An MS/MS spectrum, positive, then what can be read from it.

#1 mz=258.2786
+++ > 30 %: 240.269 [C16H34N+ (H2O lost)], 258.279 [C16H36NO+ precursor] | ++ 5–30 %: 80.948, 83.086 [C6H11+], 97.101 [C7H13+], 140.068 | + ≤ 5 %: 87.977, 104.008
Call: C16H36NO+; most likely C16H35NO as [M+H]+. No structure assigned. Confidence 0.89. tR 119 s.

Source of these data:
Mass spectrometer: Q Exactive
Study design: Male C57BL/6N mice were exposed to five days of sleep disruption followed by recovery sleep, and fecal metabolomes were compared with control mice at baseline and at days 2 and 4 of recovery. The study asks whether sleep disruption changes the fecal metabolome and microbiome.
Run type: blank
Method: C18 UHPLC, Q Exactive, positive mode
Dataset: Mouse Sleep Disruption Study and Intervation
